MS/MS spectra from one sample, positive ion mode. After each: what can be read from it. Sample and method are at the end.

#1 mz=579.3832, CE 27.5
top (50-100%) at m/z 579.383 [C40H51O3+ precursor].
high (15-50%) at m/z 67.055 [C5H7+] 81.071 [C6H9+] 93.070 [C7H9+] 95.086 [C7H11+] 105.070 [C8H9+] 107.086 [C8H11+] 119.086 [C9H11+] 133.101 [C10H13+] 561.372 [C40H49O2+ (loss of H2O)].
Call: Level 4: C40H51O3+.

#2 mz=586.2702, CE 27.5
top (50-100%) at m/z 227.128 [C12H19O4+].
high (15-50%) at m/z 107.086 [C8H11+] 163.112 [C11H15O+] 169.086 [C9H13O3+] 181.122 [C11H17O2+] 191.107 [C12H15O2+] 209.117 [C12H17O3+].
mid (4-15%) at m/z 93.071 [C7H9+] 121.101 [C9H13+] 167.107 [C10H15O2+].
Call: Ion C24H44NO15+, likely [M+NH4]+ of C24H40O15; structure open. Confidence 0.98.

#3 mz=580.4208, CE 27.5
top (50-100%) at m/z 67.055 [C5H7+] 79.055 [C6H7+] 81.071 [C6H9+] 91.055 [C7H7+] 93.070 [C7H9+] 211.132 [C12H19O3+] 335.258 [C21H35O3+].
high (15-50%) at m/z 81.034 [C5H5O+] 95.086 [C7H11+] 105.070 [C8H9+].
Call: Ion C33H58NO7+, likely [M+NH4]+ of C33H54O7; structure open. Confidence 0.99.

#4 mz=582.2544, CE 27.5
top (50-100%) at m/z 355.154 [C21H23O5+] 385.164 [C22H25O6+ (loss of C6H15NO6)].
high (15-50%) at m/z 323.128 353.138 354.145.
mid (4-15%) at m/z 85.029 [C4H5O2+] 175.076 [C11H11O2+] 295.132 386.168 403.175 [C22H27O7+ (loss of C6H13NO5)].
Call: Ion C28H40NO12+, likely [M+NH4]+ of C28H36O12; structure open. Confidence 0.99.

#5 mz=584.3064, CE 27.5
top (50-100%) at m/z 489.248 [C27H37O8+ (loss of C2H9NO3)] 531.256.
high (15-50%) at m/z 471.238 [C27H35O7+ (loss of C2H11NO4)] 513.246.
mid (4-15%) at m/z 69.025 69.029 453.227 [C27H33O6+ (loss of C2H13NO5)] 487.267 505.280 [C28H41O8+ (loss of CH5NO3)] 507.256.
Call: The ion is C29H46NO11+. Confidence 0.95.

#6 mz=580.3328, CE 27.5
top (50-100%) at m/z 81.071 [C6H9+] 291.196 [C18H27O3+] 365.232 383.243 [C21H35O6+ (loss of C6H15NO6)] 459.254.
high (15-50%) at m/z 55.055 [C4H7+] 79.055 [C6H7+] 91.055 [C7H7+] 95.086 [C7H11+] 105.070 [C8H9+].
Call: Ion C27H50NO12+, likely [M+NH4]+ of C27H46O12; structure open. Confidence 0.95.

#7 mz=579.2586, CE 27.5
top (50-100%) at m/z 55.055 [C4H7+] 83.050 [C5H7O+] 419.185 [C26H27O5+ (loss of C7H12O4)].
high (15-50%) at m/z 81.071 [C6H9+] 109.065 [C7H9O+] 137.060 [C8H9O2+] 145.065 [C10H9O+] 401.174 [C26H25O4+ (loss of C7H14O5)] 437.196 [C26H29O6+ (loss of C7H10O3)] 479.206 [C28H31O7+ (loss of C5H8O2)].
Call: The ion is C33H39O9+. Confidence 0.93.

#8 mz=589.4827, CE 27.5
top (50-100%) at m/z 57.071 [C4H9+] 67.055 [C5H7+] 81.071 [C6H9+] 91.055 [C7H7+] 95.086 [C7H11+] 105.070 [C8H9+] 119.086 [C9H11+] 259.206 [C18H27O+] 313.273 [C19H37O3+] 333.242 [C21H33O3+].
Call: Ion C37H65O5+, likely [M+H]+ of C37H64O5; structure open. Class: Glycerolipids. Confidence 0.92.

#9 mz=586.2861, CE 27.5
top (50-100%) at m/z 235.133 [C14H19O3+].
high (15-50%) at m/z 167.070 [C9H11O3+].
mid (4-15%) at m/z 143.086 [C11H11+] 175.112 [C12H15O+] 188.083 203.107 [C13H15O2+] 221.117 [C13H17O3+] 236.136.
Call: Ion C28H44NO12+, likely [M+NH4]+ of C28H40O12; structure open. Confidence 0.99.

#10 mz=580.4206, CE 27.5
top (50-100%) at m/z 67.055 [C5H7+] 79.055 [C6H7+] 81.034 [C5H5O+] 81.071 [C6H9+] 93.070 [C7H9+] 193.122 [C12H17O2+] 211.133 [C12H19O3+] 285.169 [C15H25O5+] 335.258 [C21H35O3+] 545.383 [C33H53O6+ (loss of H2O + NH3)].
Call: Ion C33H58NO7+, likely [M+NH4]+ of C33H54O7; structure open. Confidence 0.99.

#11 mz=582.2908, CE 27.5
top (50-100%) at m/z 485.253 [C28H37O7+ (loss of CH7NO4)].
high (15-50%) at m/z 137.060 [C8H9O2+] 167.070 [C9H11O3+] 169.101 [C13H13+] 265.107 [C14H17O5+] 467.243 [C28H35O6+ (loss of CH9NO5)] 511.233 [C29H35O8+ (loss of H9NO3)].
mid (4-15%) at m/z 81.071 [C6H9+] 93.070 [C7H9+] 486.257.
Call: Ion C29H44NO11+, likely [M+NH4]+ of C29H40O11; structure open. Confidence 0.97.

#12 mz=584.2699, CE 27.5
top (50-100%) at m/z 387.180 [C22H27O6+ (loss of C6H15NO6)].
high (15-50%) at m/z 355.154.
mid (4-15%) at m/z 295.132 299.091 [C17H15O5+] 304.094 313.107 [C18H17O5+] 318.110 323.127 356.160 388.183.
Call: Ion C28H42NO12+, likely [M+NH4]+ of C28H38O12; structure open. Confidence 1.00.

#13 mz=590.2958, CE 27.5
top (50-100%) at m/z 590.296 [C31H44NO10+ precursor].
mid (4-15%) at m/z 69.065 81.071 [C6H9+] 137.060 [C8H9O2+] 467.206 485.216 509.217 [C29H33O8+ (loss of C2H11NO2)].
low (0-4%) at m/z 109.065 [C7H9O+] 449.197 491.208 [C29H31O7+ (loss of C2H13NO3)].
Call: Ion C31H44NO10+, likely [M+NH4]+ of C31H40O10; structure open. Confidence 0.96.

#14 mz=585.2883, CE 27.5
top (50-100%) at m/z 585.289 [C27H46NaO12+ precursor].
low (0-4%) at m/z 83.011 [C2H4NaO2+] 185.042 [C6H10NaO5+] 201.037 [C6H10NaO6+] 203.053 [C6H12NaO6+] 259.079 [C9H16NaO7+] 331.100 [C12H20NaO9+] 387.164 [C16H28NaO9+ (loss of C11H18O3)] 401.179 [C17H30NaO9+ (loss of C10H16O3)] 423.233.
Call: Ion C27H46NaO12+, likely [M+Na]+ of C27H46O12; structure open. Confidence 0.95.

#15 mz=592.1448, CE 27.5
top (50-100%) at m/z 123.044 [C7H7O2+] 245.045 [C13H9O5+].
high (15-50%) at m/z 407.076 [C22H15O8+ (loss of C8H11NO4)].
mid (4-15%) at m/z 139.039 [C7H7O3+] 147.044 [C9H7O2+] 163.039 [C9H7O3+] 203.034 [C11H7O4+] 217.050 [C12H9O4+] 287.055 [C15H11O6+] 405.060 [C22H13O8+ (loss of C8H13NO4)].
Call: Ion C30H26NO12+, likely [M+NH4]+ of C30H22O12; structure open. Confidence 0.98.

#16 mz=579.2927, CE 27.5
top (50-100%) at m/z 579.293 [C32H44NaO8+ precursor].
high (15-50%) at m/z 409.162 [C22H26NaO6+ (loss of C10H18O2)].
mid (4-15%) at m/z 295.133 [C19H19O3+] 309.112 [C19H17O4+] 341.139 [C20H21O5+] 355.154 [C21H23O5+] 356.162 [C21H24O5+•] 363.121 [C20H20NaO5+] 394.139 [C21H23NaO6+•].
low (0-4%) at m/z 299.091 [C17H15O5+].
Call: Ion C32H44NaO8+, likely [M+Na]+ of C32H44O8; structure open. Class: Tannins. Confidence 0.98.

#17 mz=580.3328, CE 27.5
top (50-100%) at m/z 81.071 [C6H9+] 95.086 [C7H11+] 105.070 [C8H9+] 107.086 [C8H11+] 109.102 [C8H13+] 203.180 [C15H23+].
high (15-50%) at m/z 85.029 [C4H5O2+] 93.070 [C7H9+] 119.086 [C9H11+] 147.117 [C11H15+].
Call: Ion C27H50NO12+, likely [M+NH4]+ of C27H46O12; structure open. Confidence 0.94.

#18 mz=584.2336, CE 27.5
top (50-100%) at m/z 131.049 [C9H7O+].
high (15-50%) at m/z 103.055 [C8H7+] 163.075 [C10H11O2+] 233.081 [C13H13O4+].
mid (4-15%) at m/z 137.060 [C8H9O2+] 251.091 [C13H15O5+] 263.091 [C14H15O5+].
Call: Level 3: related to the [M+NH4]+ ion of 8-Hydroxypinoresinol 4'-glucoside, COc1cc(C2OCC3C(c4ccc(OC5OC(CO)C(O)C(O)C5O)c(OC)c4)OCC23O)ccc1O, with +CH2O (+30.0106 Da). Ion C27H38NO13+, neutral C27H34O13. The link is tentative.

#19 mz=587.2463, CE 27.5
top (50-100%) at m/z 587.245 [C29H40NaO11+ precursor].
low (0-4%) at m/z 477.225 [C27H34NaO6+ (loss of C2H6O5)] 479.200 495.235 [C27H36NaO7+ (loss of C2H4O4)] 507.237 [C28H36NaO7+ (loss of CH4O4)] 513.245 [C27H38NaO8+ (loss of C2H2O3)] 523.229 525.248 [C28H38NaO8+ (loss of CH2O3)] 541.239 569.235 [C29H38NaO10+ (loss of H2O)].
Call: Ion C29H40NaO11+, likely [M+Na]+ of C29H40O11; structure open. Confidence 0.98.
Chance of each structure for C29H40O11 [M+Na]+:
- 2Beta-Hydroxyarisanlactone C, CC1CC(C(O)C(C)C2C3C4(O)OC5(CCC23C)C(CCC2C(C)(C)OC3C(O)C(=O)OC32C5O)C4=O)OC1=O, p=0.31
- CC1CC(C(O)C(C)C2C3C4(O)OC5(CC67OC(=O)C(O)C6OC(C)(C)C7CCC5C4=O)C(O)CC23C)OC1=O, p=0.16
- other, p=0.53

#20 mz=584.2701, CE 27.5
top (50-100%) at m/z 387.180 [C22H27O6+ (loss of C6H15NO6)].
high (15-50%) at m/z 355.154.
mid (4-15%) at m/z 295.133 [C19H19O3+] 299.091 [C17H15O5+] 304.094 313.107 [C18H17O5+] 318.110 323.128 356.161 388.184.
Call: Ion C28H42NO12+, likely [M+NH4]+ of C28H38O12; structure open. Confidence 1.00.

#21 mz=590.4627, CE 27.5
top (50-100%) at m/z 57.071 [C4H9+] 81.034 [C5H5O+] 267.159 [C15H23O4+] 313.273 [C19H37O3+] 505.388 [C31H53O5+ (loss of CH11NO3)].
high (15-50%) at m/z 67.055 [C5H7+] 71.086 [C5H11+] 81.071 [C6H9+] 91.055 [C7H7+] 95.086 [C7H11+].
Call: Ion C32H64NO8+, likely [M+NH4]+ of C32H60O8; structure open. Confidence 0.93.

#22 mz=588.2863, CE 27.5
top (50-100%) at m/z 69.034 [C4H5O+] 85.029 [C4H5O2+] 97.029 [C5H5O2+] 115.039 [C5H7O3+] 133.050 [C5H9O4+].
high (15-50%) at m/z 57.034 [C3H5O+] 73.029 [C3H5O2+] 87.045 [C4H7O2+] 229.071 [C10H13O6+].
mid (4-15%) at m/z 127.039 [C6H7O3+].
Call: Ion C24H46NO15+, likely [M+NH4]+ of C24H42O15; structure open. Confidence 0.99.

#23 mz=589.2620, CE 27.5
top (50-100%) at m/z 589.262 [C29H42NaO11+ precursor].
mid (4-15%) at m/z 483.237 [C26H36NaO7+ (loss of C3H6O4)] 543.256 [C28H40NaO9+ (loss of CH2O2)].
low (0-4%) at m/z 479.241 [C27H36NaO6+ (loss of C2H6O5)] 495.237 [C27H36NaO7+ (loss of C2H6O4)] 497.249 513.244 515.262 [C27H40NaO8+ (loss of C2H2O3)] 527.258 571.253 [C29H40NaO10+ (loss of H2O)].
Call: Ion C29H42NaO11+, likely [M+Na]+ of C29H42O11; structure open. Confidence 0.97.

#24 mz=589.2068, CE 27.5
top (50-100%) at m/z 137.060 [C8H9O2+] 189.055 [C11H9O3+].
high (15-50%) at m/z 161.060 [C10H9O2+] 247.060 [C13H11O5+].
mid (4-15%) at m/z 146.036 [C9H6O2+•] 175.075 [C11H11O2+] 189.090 [C12H13O2+] 205.049 [C11H9O4+] 325.143 [C20H21O4+] 343.154 [C20H23O5+].
Call: Ion C33H33O10+; neutral C33H32O10, RDBE 18; structure open.

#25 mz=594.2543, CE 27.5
top (50-100%) at m/z 465.191 [C27H29O7+ (loss of C2H11NO5)] 511.196 [C28H31O9+ (loss of CH9NO3)] 559.217 [C29H35O11+ (loss of H2O + NH3)].
high (15-50%) at m/z 69.034 [C4H5O+] 121.065 [C8H9O+] 467.206 [C27H31O7+ (loss of C2H9NO5)] 483.203 [C27H31O8+ (loss of C2H9NO4)] 493.185 [C28H29O8+ (loss of CH11NO4)] 523.195 541.207 [C29H33O10+ (loss of 2 H2O + NH3)].
Call: Ion C29H40NO12+, likely [M+NH4]+ of C29H36O12; structure open. Confidence 0.99.

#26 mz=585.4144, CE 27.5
top (50-100%) at m/z 275.201 [C18H27O2+] 293.211 [C18H29O3+] 356.161 [C21H24O5+•].
high (15-50%) at m/z 55.055 [C4H7+] 67.055 [C5H7+] 79.055 [C6H7+] 81.071 [C6H9+] 91.055 [C7H7+] 105.070 [C8H9+] 355.154.
Call: The ion is C36H57O6+. Confidence 0.94.

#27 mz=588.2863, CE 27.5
top (50-100%) at m/z 69.034 [C4H5O+] 85.029 [C4H5O2+] 97.029 [C5H5O2+] 115.039 [C5H7O3+] 133.050 [C5H9O4+].
high (15-50%) at m/z 57.034 [C3H5O+] 73.029 [C3H5O2+] 87.045 [C4H7O2+] 229.071 [C10H13O6+].
mid (4-15%) at m/z 127.039 [C6H7O3+].
Call: Ion C24H46NO15+, likely [M+NH4]+ of C24H42O15; structure open. Confidence 0.99.

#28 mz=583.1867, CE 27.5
top (50-100%) at m/z 127.039 [C6H7O3+].
mid (4-15%) at m/z 85.029 [C4H5O2+] 289.092 [C12H17O8+].
Call: The ion is C23H35O17+. Class: Pyrans. Confidence 0.98.

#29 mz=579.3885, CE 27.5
top (50-100%) at m/z 145.028 [C9H5O2+] 177.055 [C10H9O3+].
high (15-50%) at m/z 117.034 [C8H5O+].
mid (4-15%) at m/z 89.039 [C7H5+] 105.071 [C8H9+] 149.060 [C9H9O2+] 167.070 [C9H11O3+] 203.179 [C15H23+] 235.133 [C14H19O3+] 579.386 [C33H55O8+ precursor].
Call: The ion is C33H55O8+. Class: Cinnamic acids and derivatives. Confidence 0.99.

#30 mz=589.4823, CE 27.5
top (50-100%) at m/z 57.071 [C4H9+] 67.055 [C5H7+] 81.071 [C6H9+] 91.055 [C7H7+] 93.070 [C7H9+] 95.086 [C7H11+] 105.070 [C8H9+] 119.086 [C9H11+] 259.206 [C18H27O+] 313.273 [C19H37O3+].
Call: Ion C37H65O5+, likely [M+H]+ of C37H64O5; structure open. Class: Glycerolipids. Confidence 0.91.

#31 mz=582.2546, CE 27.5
top (50-100%) at m/z 317.102 [C17H17O6+] 345.133 [C19H21O6+] 385.164 [C22H25O6+ (loss of C6H15NO6)].
high (15-50%) at m/z 184.073 [C9H12O4+•] 253.086 [C16H13O3+] 281.080 [C17H13O4+] 287.091 [C16H15O5+] 302.078 [C16H14O6+•] 313.107 [C18H17O5+] 403.175 [C22H27O7+ (loss of C6H13NO5)].
Call: Ion C28H40NO12+, likely [M+NH4]+ of C28H36O12; structure open. Confidence 0.99.
Chance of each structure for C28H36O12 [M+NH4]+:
- COc1c(OC2OC(CO)C(O)C(O)C2O)cc2c(c1OC)-c1c(cc3c(c1OC)OCO3)CC(C)C(C)(O)C2, p=0.10
- other, p=0.90

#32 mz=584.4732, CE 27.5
top (50-100%) at m/z 89.060 [C4H9O2+] 133.086 [C6H13O3+].
high (15-50%) at m/z 57.071 [C4H9+] 71.086 [C5H11+] 85.102 [C6H13+] 177.112 [C8H17O4+].
mid (4-15%) at m/z 73.066 [C4H9O+] 87.045 [C4H7O2+] 285.279 [C18H37O2+] 371.227 [C16H35O9+].
Call: Ion C30H66NO9+, likely [M+NH4]+ of C30H62O9; structure open. Class: Organooxygen compounds. Confidence 0.97.
Chance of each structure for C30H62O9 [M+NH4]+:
- CCCCCCCCCCCCCCOCCOCCOCCOCCOCCOCCOCCOCCO, p=0.50
- other, p=0.50

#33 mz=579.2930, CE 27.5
top (50-100%) at m/z 579.293 [C32H44NaO8+ precursor].
high (15-50%) at m/z 409.162 [C22H26NaO6+ (loss of C10H18O2)].
mid (4-15%) at m/z 295.133 [C19H19O3+] 309.112 [C19H17O4+] 323.127 325.069 [C16H14NaO6+] 340.093 [C17H17NaO6+•] 355.154 [C21H23O5+] 363.120 [C20H20NaO5+] 387.180 [C22H27O6+ (loss of C10H17NaO2)].
Call: Ion C32H44NaO8+, likely [M+Na]+ of C32H44O8; structure open. Class: Tannins. Confidence 0.97.

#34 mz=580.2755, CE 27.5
top (50-100%) at m/z 137.060 [C8H9O2+] 467.207 [C27H31O7+ (loss of C2H11NO4)] 509.217 [C29H33O8+ (loss of H9NO3)] 527.227 [C29H35O9+ (loss of 2 H2O + NH3)] 545.239 [C29H37O10+ (loss of H2O + NH3)].
high (15-50%) at m/z 81.071 [C6H9+] 109.065 [C7H9O+] 159.081 [C11H11O+] 481.224 [C28H33O7+ (loss of CH9NO4)] 485.217 [C27H33O8+ (loss of C2H9NO3)].
Call: Ion C29H42NO11+, likely [M+NH4]+ of C29H38O11; structure open. Confidence 1.00.

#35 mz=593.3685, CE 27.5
top (50-100%) at m/z 67.055 [C5H7+] 79.055 [C6H7+] 81.034 [C5H5O+] 81.071 [C6H9+] 91.055 [C7H7+] 211.133 [C12H19O3+] 291.195 [C18H27O3+].
high (15-50%) at m/z 55.055 [C4H7+] 93.070 [C7H9+] 193.122 [C12H17O2+].
Call: The ion is C33H53O9+. Confidence 0.93.

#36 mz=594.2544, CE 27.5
top (50-100%) at m/z 207.101 [C12H15O3+] 421.238 [C27H33O4+ (loss of C2H7NO8)] 511.196 [C28H31O9+ (loss of CH9NO3)] 515.228 [C28H35O9+ (loss of CH5NO3)] 541.207 [C29H33O10+ (loss of 2 H2O + NH3)] 559.217 [C29H35O11+ (loss of H2O + NH3)].
high (15-50%) at m/z 147.081 [C10H11O+] 161.096 [C11H13O+] 439.249 [C27H35O5+ (loss of C2H5NO7)] 481.257.
Call: Ion C29H40NO12+, likely [M+NH4]+ of C29H36O12; structure open. Confidence 0.91.

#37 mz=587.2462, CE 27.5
top (50-100%) at m/z 587.245 [C29H40NaO11+ precursor].
low (0-4%) at m/z 80.024 152.044 249.110 [C12H18NaO4+] 497.250 [C27H38NaO7+ (loss of C2H2O4)] 525.246 [C28H38NaO8+ (loss of CH2O3)] 541.240 543.257 [C28H40NaO9+ (loss of CO2)] 559.253 [C28H40NaO10+ (loss of CO)] 569.237 [C29H38NaO10+ (loss of H2O)].
Call: Ion C29H40NaO11+, likely [M+Na]+ of C29H40O11; structure open. Confidence 0.95.
Chance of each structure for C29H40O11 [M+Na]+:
- 2Beta-Hydroxyarisanlactone C, CC1CC(C(O)C(C)C2C3C4(O)OC5(CCC23C)C(CCC2C(C)(C)OC3C(O)C(=O)OC32C5O)C4=O)OC1=O, p=0.10
- CC1CC(C(O)C(C)C2C3C4(O)OC5(CC67OC(=O)C(O)C6OC(C)(C)C7CCC5C4=O)C(O)CC23C)OC1=O, p=0.06
- other, p=0.84

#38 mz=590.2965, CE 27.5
top (50-100%) at m/z 485.217 [C27H33O8+ (loss of C4H11NO2)] 590.298 [C31H44NO10+ precursor].
high (15-50%) at m/z 81.071 [C6H9+] 137.060 [C8H9O2+] 509.218 [C29H33O8+ (loss of C2H11NO2)] 545.240 [C29H37O10+ (loss of C2H7N)].
mid (4-15%) at m/z 109.065 [C7H9O+] 159.081 [C11H11O+] 467.207 527.227 [C29H35O9+ (loss of C2H9NO)].
Call: Ion C31H44NO10+, likely [M+NH4]+ of C31H40O10; structure open. Confidence 0.96.

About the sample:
Study organism: Schisandra chinensis
Instrument: Q Exactive
Data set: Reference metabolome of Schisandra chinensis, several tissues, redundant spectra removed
